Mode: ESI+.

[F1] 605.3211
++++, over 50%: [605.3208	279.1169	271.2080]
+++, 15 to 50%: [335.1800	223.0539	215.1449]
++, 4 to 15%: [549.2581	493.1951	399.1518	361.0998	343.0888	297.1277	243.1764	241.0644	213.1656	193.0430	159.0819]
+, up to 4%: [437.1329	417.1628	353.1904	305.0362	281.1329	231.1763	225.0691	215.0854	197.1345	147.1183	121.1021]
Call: [M+H]+, C33H50O6P2, CC(C)(C)c1ccc(OP2OCC3(CO2)COP(Oc2ccc(C(C)(C)C)cc2C(C)(C)C)OC3)c(C(C)(C)C)c1, Bis (2,4-di-tert-butylphenyl) pentaerythritol diphosphite [level 2] Isomers are not excluded. It comes off at 3518 s.
Fragment ions: m/z 605.3208 C33H51O6P2+ precursor | m/z 335.1800 C19H28O3P+ | m/z 279.1169 C15H20O3P+ | m/z 271.2080 C19H27O+ | m/z 243.1764 C17H23O+ | m/z 223.0539 C11H12O3P+ | m/z 215.1449 C15H19O+ | m/z 213.1656 C16H21+ | m/z 159.0819 C11H11O+

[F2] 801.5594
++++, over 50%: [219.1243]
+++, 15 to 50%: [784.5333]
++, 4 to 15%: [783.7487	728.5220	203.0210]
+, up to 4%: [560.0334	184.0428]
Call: No annotation. It comes off at 3750 s.

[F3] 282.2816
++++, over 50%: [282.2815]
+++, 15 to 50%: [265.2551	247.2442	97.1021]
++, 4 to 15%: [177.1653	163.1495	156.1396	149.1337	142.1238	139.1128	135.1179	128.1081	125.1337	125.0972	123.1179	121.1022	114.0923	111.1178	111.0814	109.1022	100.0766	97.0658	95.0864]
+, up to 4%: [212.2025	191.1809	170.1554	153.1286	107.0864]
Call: Composition C18H36NO+; not identified further. Likely class: Fatty Acyls. It comes off at 3782 s.
Fragment ions: m/z 282.2815 C18H36NO+ precursor | m/z 265.2551 C18H33O+ (NH3 lost) | m/z 247.2442 C18H31+ (H2O + NH3 lost) | m/z 212.2025 C13H26NO+ (C5H10 lost) | m/z 170.1554 C10H20NO+ | m/z 156.1396 C9H18NO+ | m/z 153.1286 C10H17O+ | m/z 149.1337 C11H17+ | m/z 142.1238 C8H16NO+ | m/z 139.1128 C9H15O+ | m/z 135.1179 C10H15+ | m/z 128.1081 C7H14NO+ | m/z 125.1337 C9H17+ | m/z 125.0972 C8H13O+ | m/z 123.1179 C9H15+ | m/z 121.1022 C9H13+ | m/z 114.0923 C6H12NO+ | m/z 111.1178 C8H15+ | m/z 111.0814 C7H11O+ | m/z 109.1022 C8H13+ | m/z 107.0864 C8H11+ | m/z 100.0766 C5H10NO+ | m/z 97.1021 C7H13+ | m/z 97.0658 C6H9O+ | m/z 95.0864 C7H11+

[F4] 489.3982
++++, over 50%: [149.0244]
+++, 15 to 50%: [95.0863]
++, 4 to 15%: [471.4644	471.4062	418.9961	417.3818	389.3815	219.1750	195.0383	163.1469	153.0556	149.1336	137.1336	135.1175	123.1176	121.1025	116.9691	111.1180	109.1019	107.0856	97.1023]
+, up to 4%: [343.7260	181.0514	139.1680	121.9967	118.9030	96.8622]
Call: Composition C31H53O4+; not identified further. It comes off at 3698 s.
Fragment ions: m/z 389.3815 C27H49O+ | m/z 153.0556 C8H9O3+ | m/z 149.1336 C11H17+ | m/z 149.0244 C8H5O3+ | m/z 137.1336 C10H17+ | m/z 135.1175 C10H15+ | m/z 123.1176 C9H15+ | m/z 121.1025 C9H13+ | m/z 111.1180 C8H15+ | m/z 109.1019 C8H13+ | m/z 107.0856 C8H11+ | m/z 97.1023 C7H13+ | m/z 95.0863 C7H11+

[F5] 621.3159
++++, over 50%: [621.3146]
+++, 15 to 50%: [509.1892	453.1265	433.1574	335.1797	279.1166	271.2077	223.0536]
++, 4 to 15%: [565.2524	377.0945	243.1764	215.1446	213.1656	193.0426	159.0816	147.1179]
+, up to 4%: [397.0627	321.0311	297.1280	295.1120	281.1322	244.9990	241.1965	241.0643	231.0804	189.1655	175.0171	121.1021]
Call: C33H51O7P2+; most likely C33H50O7P2 as [M+H]+. No structure assigned. Likely class: Benzene and substituted derivatives. It comes off at 3578 s.
Candidates for C33H50O7P2 [M+H]+, with the chance of each: CC(C)(C)c1ccc(OP2OCC3(CO2)COP(=O)(Oc2ccc(C(C)(C)C)cc2C(C)(C)C)OC3)c(C(C)(C)C)c1 30% | CC(C)(C)c1ccc(OP2(=O)OCC3(CO2)COP(=O)(c2ccc(C(C)(C)C)cc2C(C)(C)C)OC3)c(C(C)(C)C)c1 (in silico) 4% | none of these 66%
Fragment ions: m/z 621.3146 C33H51O7P2+ precursor | m/z 565.2524 C29H43O7P2+ (C4H8 lost) | m/z 509.1892 C25H35O7P2+ | m/z 453.1265 C21H27O7P2+ | m/z 433.1574 C19H31O7P2+ | m/z 397.0627 C17H19O7P2+ | m/z 377.0945 C15H23O7P2+ | m/z 335.1797 C19H28O3P+ | m/z 321.0311 C11H15O7P2+ | m/z 297.1280 C15H22O4P+ | m/z 279.1166 C15H20O3P+ | m/z 271.2077 C19H27O+ | m/z 244.9990 C5H11O7P2+ | m/z 243.1764 C17H23O+ | m/z 241.1965 C18H25+ | m/z 241.0643 C11H14O4P+ | m/z 223.0536 C11H12O3P+ | m/z 215.1446 C15H19O+ | m/z 213.1656 C16H21+ | m/z 159.0816 C11H11O+ | m/z 147.1179 C11H15+

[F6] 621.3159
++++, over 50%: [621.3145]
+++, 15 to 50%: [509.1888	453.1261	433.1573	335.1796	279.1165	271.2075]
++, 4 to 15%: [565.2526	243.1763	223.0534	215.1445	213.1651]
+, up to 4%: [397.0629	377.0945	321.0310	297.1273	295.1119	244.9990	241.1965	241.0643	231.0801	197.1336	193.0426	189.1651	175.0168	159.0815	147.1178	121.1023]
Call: C33H51O7P2+; most likely C33H50O7P2 as [M+H]+. No structure assigned. Likely class: Benzene and substituted derivatives. It comes off at 3706 s.
Candidates for C33H50O7P2 [M+H]+, with the chance of each: CC(C)(C)c1ccc(OP2OCC3(CO2)COP(=O)(Oc2ccc(C(C)(C)C)cc2C(C)(C)C)OC3)c(C(C)(C)C)c1 30% | CC(C)(C)c1ccc(OP2(=O)OCC3(CO2)COP(=O)(c2ccc(C(C)(C)C)cc2C(C)(C)C)OC3)c(C(C)(C)C)c1 (in silico) 4% | none of these 66%
Fragment ions: m/z 621.3145 C33H51O7P2+ precursor | m/z 565.2526 C29H43O7P2+ (C4H8 lost) | m/z 509.1888 C25H35O7P2+ | m/z 453.1261 C21H27O7P2+ | m/z 433.1573 C19H31O7P2+ | m/z 397.0629 C17H19O7P2+ | m/z 377.0945 C15H23O7P2+ | m/z 335.1796 C19H28O3P+ | m/z 297.1273 C15H22O4P+ | m/z 295.1119 C15H20O4P+ | m/z 279.1165 C15H20O3P+ | m/z 271.2075 C19H27O+ | m/z 244.9990 C5H11O7P2+ | m/z 243.1763 C17H23O+ | m/z 223.0534 C11H12O3P+ | m/z 215.1445 C15H19O+ | m/z 213.1651 C16H21+ | m/z 159.0815 C11H11O+ | m/z 147.1178 C11H15+

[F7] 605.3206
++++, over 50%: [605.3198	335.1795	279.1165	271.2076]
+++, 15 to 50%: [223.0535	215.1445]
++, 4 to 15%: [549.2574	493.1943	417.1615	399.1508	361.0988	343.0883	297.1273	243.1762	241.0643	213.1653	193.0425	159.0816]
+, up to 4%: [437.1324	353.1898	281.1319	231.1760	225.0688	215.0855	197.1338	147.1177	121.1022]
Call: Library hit: Bis (2,4-di-tert-butylphenyl) pentaerythritol diphosphite; C33H50O6P2; [M+H]+; CC(C)(C)c1ccc(OP2OCC3(CO2)COP(Oc2ccc(C(C)(C)C)cc2C(C)(C)C)OC3)c(C(C)(C)C)c1. Regioisomers cannot be ruled out by MS2. It comes off at 3712 s.
Fragment ions: m/z 605.3198 C33H51O6P2+ precursor | m/z 335.1795 C19H28O3P+ | m/z 279.1165 C15H20O3P+ | m/z 271.2076 C19H27O+ | m/z 243.1762 C17H23O+ | m/z 223.0535 C11H12O3P+ | m/z 215.1445 C15H19O+ | m/z 213.1653 C16H21+ | m/z 159.0816 C11H11O+

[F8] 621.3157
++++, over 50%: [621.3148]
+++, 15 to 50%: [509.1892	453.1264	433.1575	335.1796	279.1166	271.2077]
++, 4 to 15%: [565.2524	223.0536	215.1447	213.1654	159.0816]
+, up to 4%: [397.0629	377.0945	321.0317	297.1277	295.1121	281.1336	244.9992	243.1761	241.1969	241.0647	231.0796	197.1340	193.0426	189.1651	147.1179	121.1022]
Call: C33H51O7P2+; most likely C33H50O7P2 as [M+H]+. No structure assigned. Likely class: Benzene and substituted derivatives. It comes off at 3641 s.
Candidates for C33H50O7P2 [M+H]+, with the chance of each: CC(C)(C)c1ccc(OP2OCC3(CO2)COP(=O)(Oc2ccc(C(C)(C)C)cc2C(C)(C)C)OC3)c(C(C)(C)C)c1 30% | CC(C)(C)c1ccc(OP2(=O)OCC3(CO2)COP(=O)(c2ccc(C(C)(C)C)cc2C(C)(C)C)OC3)c(C(C)(C)C)c1 (in silico) 4% | none of these 66%
Fragment ions: m/z 621.3148 C33H51O7P2+ precursor | m/z 565.2524 C29H43O7P2+ (C4H8 lost) | m/z 509.1892 C25H35O7P2+ | m/z 453.1264 C21H27O7P2+ | m/z 433.1575 C19H31O7P2+ | m/z 397.0629 C17H19O7P2+ | m/z 377.0945 C15H23O7P2+ | m/z 335.1796 C19H28O3P+ | m/z 297.1277 C15H22O4P+ | m/z 279.1166 C15H20O3P+ | m/z 271.2077 C19H27O+ | m/z 244.9992 C5H11O7P2+ | m/z 243.1761 C17H23O+ | m/z 241.1969 C18H25+ | m/z 241.0647 C11H14O4P+ | m/z 223.0536 C11H12O3P+ | m/z 215.1447 C15H19O+ | m/z 213.1654 C16H21+ | m/z 159.0816 C11H11O+ | m/z 147.1179 C11H15+

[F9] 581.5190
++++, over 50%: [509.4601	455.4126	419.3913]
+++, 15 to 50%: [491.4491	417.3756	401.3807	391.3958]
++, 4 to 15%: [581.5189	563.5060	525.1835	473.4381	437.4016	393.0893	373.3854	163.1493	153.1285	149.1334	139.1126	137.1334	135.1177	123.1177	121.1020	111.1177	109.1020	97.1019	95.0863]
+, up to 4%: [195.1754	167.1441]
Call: Tentative composition C36H69O5+. It comes off at 3668 s.
Fragment ions: m/z 581.5189 C36H69O5+ precursor | m/z 563.5060 C36H67O4+ (H2O lost) | m/z 509.4601 C32H61O4+ (C4H8O lost) | m/z 491.4491 C32H59O3+ (C4H10O2 lost) | m/z 455.4126 C28H55O4+ | m/z 437.4016 C28H53O3+ | m/z 419.3913 C28H51O2+ | m/z 391.3958 C27H51O+ | m/z 373.3854 C27H49+ | m/z 163.1493 C12H19+ | m/z 153.1285 C10H17O+ | m/z 149.1334 C11H17+ | m/z 139.1126 C9H15O+ | m/z 137.1334 C10H17+ | m/z 135.1177 C10H15+ | m/z 123.1177 C9H15+ | m/z 121.1020 C9H13+ | m/z 111.1177 C8H15+ | m/z 109.1020 C8H13+ | m/z 97.1019 C7H13+ | m/z 95.0863 C7H11+

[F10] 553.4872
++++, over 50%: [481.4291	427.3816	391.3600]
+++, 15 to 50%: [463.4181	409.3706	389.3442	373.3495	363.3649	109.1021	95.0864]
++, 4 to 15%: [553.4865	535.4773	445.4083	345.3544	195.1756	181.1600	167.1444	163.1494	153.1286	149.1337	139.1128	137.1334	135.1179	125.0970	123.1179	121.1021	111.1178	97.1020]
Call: Tentative composition C34H65O5+. It comes off at 3478 s.
Fragment ions: m/z 553.4865 C34H65O5+ precursor | m/z 535.4773 C34H63O4+ (H2O lost) | m/z 481.4291 C30H57O4+ (C4H8O lost) | m/z 463.4181 C30H55O3+ (C4H10O2 lost) | m/z 427.3816 C26H51O4+ | m/z 409.3706 C26H49O3+ | m/z 391.3600 C26H47O2+ | m/z 363.3649 C25H47O+ | m/z 345.3544 C25H45+ | m/z 195.1756 C13H23O+ | m/z 181.1600 C12H21O+ | m/z 167.1444 C11H19O+ | m/z 163.1494 C12H19+ | m/z 153.1286 C10H17O+ | m/z 149.1337 C11H17+ | m/z 139.1128 C9H15O+ | m/z 137.1334 C10H17+ | m/z 135.1179 C10H15+ | m/z 125.0970 C8H13O+ | m/z 123.1179 C9H15+ | m/z 121.1021 C9H13+ | m/z 111.1178 C8H15+ | m/z 109.1021 C8H13+ | m/z 97.1020 C7H13+ | m/z 95.0864 C7H11+

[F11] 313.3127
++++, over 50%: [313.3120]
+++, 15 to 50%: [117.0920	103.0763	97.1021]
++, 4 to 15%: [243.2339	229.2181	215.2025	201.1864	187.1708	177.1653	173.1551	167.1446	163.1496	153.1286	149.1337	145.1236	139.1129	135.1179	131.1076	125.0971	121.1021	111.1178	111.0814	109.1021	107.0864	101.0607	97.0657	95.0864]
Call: Composition C20H41O2+; not identified further. Likely class: Fatty Acyls. It comes off at 3583 s.
Fragment ions: m/z 313.3120 C20H41O2+ precursor | m/z 243.2339 C15H31O2+ (C5H10 lost) | m/z 229.2181 C14H29O2+ (C6H12 lost) | m/z 215.2025 C13H27O2+ (C7H14 lost) | m/z 201.1864 C12H25O2+ | m/z 187.1708 C11H23O2+ | m/z 173.1551 C10H21O2+ | m/z 167.1446 C11H19O+ | m/z 163.1496 C12H19+ | m/z 153.1286 C10H17O+ | m/z 149.1337 C11H17+ | m/z 145.1236 C8H17O2+ | m/z 139.1129 C9H15O+ | m/z 135.1179 C10H15+ | m/z 131.1076 C7H15O2+ | m/z 125.0971 C8H13O+ | m/z 121.1021 C9H13+ | m/z 117.0920 C6H13O2+ | m/z 111.1178 C8H15+ | m/z 111.0814 C7H11O+ | m/z 109.1021 C8H13+ | m/z 107.0864 C8H11+ | m/z 103.0763 C5H11O2+ | m/z 101.0607 C5H9O2+ | m/z 97.1021 C7H13+ | m/z 97.0657 C6H9O+ | m/z 95.0864 C7H11+

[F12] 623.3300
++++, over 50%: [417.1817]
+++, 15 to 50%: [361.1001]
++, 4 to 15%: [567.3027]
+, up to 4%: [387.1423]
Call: C35H40FN8O2+ fits the precursor and fragments; [M+H]+ of C35H39FN8O2. Structure not assigned. It comes off at 3725 s.
Fragment ions: m/z 417.1817 C21H21N8O2+ | m/z 361.1001 C24H13N2O2+

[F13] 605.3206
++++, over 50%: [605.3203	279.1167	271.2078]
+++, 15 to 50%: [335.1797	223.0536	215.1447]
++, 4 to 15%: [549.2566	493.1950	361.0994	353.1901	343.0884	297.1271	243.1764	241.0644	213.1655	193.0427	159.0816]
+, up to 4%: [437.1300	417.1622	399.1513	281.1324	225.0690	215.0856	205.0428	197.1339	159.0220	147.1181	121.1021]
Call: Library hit: Bis (2,4-di-tert-butylphenyl) pentaerythritol diphosphite; C33H50O6P2; [M+H]+; CC(C)(C)c1ccc(OP2OCC3(CO2)COP(Oc2ccc(C(C)(C)C)cc2C(C)(C)C)OC3)c(C(C)(C)C)c1. Isomers are not excluded. It comes off at 3647 s.
Fragment ions: m/z 605.3203 C33H51O6P2+ precursor | m/z 335.1797 C19H28O3P+ | m/z 279.1167 C15H20O3P+ | m/z 271.2078 C19H27O+ | m/z 243.1764 C17H23O+ | m/z 223.0536 C11H12O3P+ | m/z 215.1447 C15H19O+ | m/z 213.1655 C16H21+ | m/z 159.0816 C11H11O+

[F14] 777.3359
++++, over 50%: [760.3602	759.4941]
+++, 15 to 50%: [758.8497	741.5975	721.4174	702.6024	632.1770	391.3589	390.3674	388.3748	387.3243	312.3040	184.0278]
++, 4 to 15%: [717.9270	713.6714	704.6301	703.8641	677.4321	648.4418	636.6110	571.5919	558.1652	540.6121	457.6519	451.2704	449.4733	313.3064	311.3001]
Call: Unknown. It comes off at 3409 s.

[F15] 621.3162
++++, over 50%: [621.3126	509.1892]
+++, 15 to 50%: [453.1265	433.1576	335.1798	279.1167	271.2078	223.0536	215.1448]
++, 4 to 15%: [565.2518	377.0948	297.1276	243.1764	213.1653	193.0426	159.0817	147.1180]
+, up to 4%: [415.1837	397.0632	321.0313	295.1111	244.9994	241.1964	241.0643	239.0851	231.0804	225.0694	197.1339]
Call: C33H51O7P2+; most likely C33H50O7P2 as [M+H]+. No structure assigned. Likely class: Benzene and substituted derivatives. It comes off at 3514 s.
Candidates for C33H50O7P2 [M+H]+, with the chance of each: CC(C)(C)c1ccc(OP2OCC3(CO2)COP(=O)(Oc2ccc(C(C)(C)C)cc2C(C)(C)C)OC3)c(C(C)(C)C)c1 30% | CC(C)(C)c1ccc(OP2(=O)OCC3(CO2)COP(=O)(c2ccc(C(C)(C)C)cc2C(C)(C)C)OC3)c(C(C)(C)C)c1 (in silico) 4% | none of these 66%
Fragment ions: m/z 621.3126 C33H51O7P2+ precursor | m/z 565.2518 C29H43O7P2+ (C4H8 lost) | m/z 509.1892 C25H35O7P2+ | m/z 453.1265 C21H27O7P2+ | m/z 433.1576 C19H31O7P2+ | m/z 415.1837 C20H33O5P2+ | m/z 397.0632 C17H19O7P2+ | m/z 377.0948 C15H23O7P2+ | m/z 335.1798 C19H28O3P+ | m/z 297.1276 C15H22O4P+ | m/z 279.1167 C15H20O3P+ | m/z 271.2078 C19H27O+ | m/z 244.9994 C5H11O7P2+ | m/z 243.1764 C17H23O+ | m/z 241.1964 C18H25+ | m/z 241.0643 C11H14O4P+ | m/z 231.0804 C10H16O4P+ | m/z 225.0694 C11H14O3P+ | m/z 223.0536 C11H12O3P+ | m/z 215.1448 C15H19O+ | m/z 213.1653 C16H21+ | m/z 159.0817 C11H11O+ | m/z 147.1180 C11H15+

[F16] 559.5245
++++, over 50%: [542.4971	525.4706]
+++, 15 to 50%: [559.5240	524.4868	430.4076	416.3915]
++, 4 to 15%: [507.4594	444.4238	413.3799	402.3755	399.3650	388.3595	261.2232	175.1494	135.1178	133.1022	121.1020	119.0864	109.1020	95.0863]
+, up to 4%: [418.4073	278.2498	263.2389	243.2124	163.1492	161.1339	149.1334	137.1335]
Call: Tentative composition C36H67N2O2+. It comes off at 3401 s.
Fragment ions: m/z 559.5240 C36H67N2O2+ precursor | m/z 542.4971 C36H64NO2+ (NH3 lost) | m/z 524.4868 C36H62NO+ (H2O + NH3 lost) | m/z 444.4238 C30H54NO+ | m/z 430.4076 C29H52NO+ | m/z 416.3915 C28H50NO+ | m/z 413.3799 C29H49O+ | m/z 402.3755 C27H48NO+ | m/z 399.3650 C28H47O+ | m/z 388.3595 C26H46NO+ | m/z 261.2232 C18H29O+ | m/z 175.1494 C13H19+ | m/z 135.1178 C10H15+ | m/z 133.1022 C10H13+ | m/z 121.1020 C9H13+ | m/z 119.0864 C9H11+ | m/z 109.1020 C8H13+ | m/z 95.0863 C7H11+

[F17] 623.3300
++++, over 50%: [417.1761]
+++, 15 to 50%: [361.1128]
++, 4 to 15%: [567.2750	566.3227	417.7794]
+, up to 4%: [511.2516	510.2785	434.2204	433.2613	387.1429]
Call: No confident match or formula. It comes off at 3537 s.

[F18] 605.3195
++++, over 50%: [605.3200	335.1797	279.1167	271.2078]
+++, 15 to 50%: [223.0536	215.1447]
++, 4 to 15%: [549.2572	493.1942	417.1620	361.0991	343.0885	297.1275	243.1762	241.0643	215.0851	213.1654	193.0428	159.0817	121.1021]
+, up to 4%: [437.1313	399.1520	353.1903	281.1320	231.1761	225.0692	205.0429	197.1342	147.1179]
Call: Level 2: Bis (2,4-di-tert-butylphenyl) pentaerythritol diphosphite | C33H50O6P2 | [M+H]+ | c1c(C(C)(C)C)ccc(OP2OCC3(COP(Oc4ccc(C(C)(C)C)cc4C(C)(C)C)OC3)CO2)c1C(C)(C)C Regioisomers cannot be ruled out by MS2. It comes off at 3458 s.
Fragment ions: m/z 605.3200 C33H51O6P2+ precursor | m/z 335.1797 C19H28O3P+ | m/z 279.1167 C15H20O3P+ | m/z 271.2078 C19H27O+ | m/z 243.1762 C17H23O+ | m/z 223.0536 C11H12O3P+ | m/z 215.1447 C15H19O+ | m/z 213.1654 C16H21+ | m/z 159.0817 C11H11O+

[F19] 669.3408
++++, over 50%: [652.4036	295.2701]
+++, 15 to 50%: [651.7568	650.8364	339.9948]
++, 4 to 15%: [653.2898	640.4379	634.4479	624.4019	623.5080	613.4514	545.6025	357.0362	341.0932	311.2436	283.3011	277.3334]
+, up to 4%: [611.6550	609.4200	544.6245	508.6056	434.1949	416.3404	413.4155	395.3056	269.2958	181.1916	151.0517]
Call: Unassigned. It comes off at 3748 s.

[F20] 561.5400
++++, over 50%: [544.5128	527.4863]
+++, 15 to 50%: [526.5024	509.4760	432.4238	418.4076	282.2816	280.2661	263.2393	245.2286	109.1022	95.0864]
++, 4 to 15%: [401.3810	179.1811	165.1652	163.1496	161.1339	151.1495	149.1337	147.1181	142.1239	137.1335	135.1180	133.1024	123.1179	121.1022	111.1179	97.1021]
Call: Tentative composition C36H69N2O2+. It comes off at 3427 s.
Fragment ions: m/z 544.5128 C36H66NO2+ (NH3 lost) | m/z 526.5024 C36H64NO+ (H2O + NH3 lost) | m/z 432.4238 C29H54NO+ | m/z 418.4076 C28H52NO+ | m/z 401.3810 C28H49O+ | m/z 282.2816 C18H36NO+ | m/z 280.2661 C18H34NO+ | m/z 263.2393 C18H31O+ | m/z 245.2286 C18H29+ | m/z 179.1811 C13H23+ | m/z 165.1652 C12H21+ | m/z 163.1496 C12H19+ | m/z 161.1339 C12H17+ | m/z 151.1495 C11H19+ | m/z 149.1337 C11H17+ | m/z 147.1181 C11H15+ | m/z 142.1239 C8H16NO+ | m/z 137.1335 C10H17+ | m/z 135.1180 C10H15+ | m/z 133.1024 C10H13+ | m/z 123.1179 C9H15+ | m/z 121.1022 C9H13+ | m/z 111.1179 C8H15+ | m/z 109.1022 C8H13+ | m/z 97.1021 C7H13+ | m/z 95.0864 C7H11+

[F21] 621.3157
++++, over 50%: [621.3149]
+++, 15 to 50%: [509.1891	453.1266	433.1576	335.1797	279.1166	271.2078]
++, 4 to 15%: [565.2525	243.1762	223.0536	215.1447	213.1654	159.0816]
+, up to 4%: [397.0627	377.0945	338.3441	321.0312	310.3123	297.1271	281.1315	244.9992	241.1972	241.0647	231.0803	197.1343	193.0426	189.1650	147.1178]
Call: C33H51O7P2+; most likely C33H50O7P2 as [M+H]+. No structure assigned. Likely class: Benzene and substituted derivatives. It comes off at 3769 s.
Candidates for C33H50O7P2 [M+H]+, with the chance of each: CC(C)(C)c1ccc(OP2OCC3(CO2)COP(=O)(Oc2ccc(C(C)(C)C)cc2C(C)(C)C)OC3)c(C(C)(C)C)c1 30% | CC(C)(C)c1ccc(OP2(=O)OCC3(CO2)COP(=O)(c2ccc(C(C)(C)C)cc2C(C)(C)C)OC3)c(C(C)(C)C)c1 (in silico) 4% | none of these 66%
Fragment ions: m/z 621.3149 C33H51O7P2+ precursor | m/z 565.2525 C29H43O7P2+ (C4H8 lost) | m/z 509.1891 C25H35O7P2+ | m/z 453.1266 C21H27O7P2+ | m/z 433.1576 C19H31O7P2+ | m/z 397.0627 C17H19O7P2+ | m/z 377.0945 C15H23O7P2+ | m/z 335.1797 C19H28O3P+ | m/z 297.1271 C15H22O4P+ | m/z 279.1166 C15H20O3P+ | m/z 271.2078 C19H27O+ | m/z 244.9992 C5H11O7P2+ | m/z 243.1762 C17H23O+ | m/z 241.1972 C18H25+ | m/z 231.0803 C10H16O4P+ | m/z 223.0536 C11H12O3P+ | m/z 215.1447 C15H19O+ | m/z 213.1654 C16H21+ | m/z 159.0816 C11H11O+ | m/z 147.1178 C11H15+

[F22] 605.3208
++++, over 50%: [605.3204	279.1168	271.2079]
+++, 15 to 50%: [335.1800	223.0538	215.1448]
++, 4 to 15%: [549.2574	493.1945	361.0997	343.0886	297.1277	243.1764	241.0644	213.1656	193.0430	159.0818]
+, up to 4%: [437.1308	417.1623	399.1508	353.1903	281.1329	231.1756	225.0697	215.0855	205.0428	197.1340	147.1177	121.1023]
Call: Putatively Bis (2,4-di-tert-butylphenyl) pentaerythritol diphosphite (C33H50O6P2, [M+H]+): CC(C)(C)c1ccc(OP2OCC3(CO2)COP(Oc2ccc(C(C)(C)C)cc2C(C)(C)C)OC3)c(C(C)(C)C)c1. It comes off at 3581 s.
Fragment ions: m/z 605.3204 C33H51O6P2+ precursor | m/z 335.1800 C19H28O3P+ | m/z 279.1168 C15H20O3P+ | m/z 271.2079 C19H27O+ | m/z 243.1764 C17H23O+ | m/z 223.0538 C11H12O3P+ | m/z 215.1448 C15H19O+ | m/z 213.1656 C16H21+ | m/z 159.0818 C11H11O+

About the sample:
Species: Mus musculus
Mass spectrometer: LTQ Orbitrap Velos
Study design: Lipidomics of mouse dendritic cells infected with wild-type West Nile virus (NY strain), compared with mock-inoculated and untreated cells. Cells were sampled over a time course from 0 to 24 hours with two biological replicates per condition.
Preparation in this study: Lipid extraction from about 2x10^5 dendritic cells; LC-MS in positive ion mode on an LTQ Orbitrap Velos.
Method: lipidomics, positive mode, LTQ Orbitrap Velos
Treatment: mock inoculum
Material: dendritic cells
Time: 4 h
Study: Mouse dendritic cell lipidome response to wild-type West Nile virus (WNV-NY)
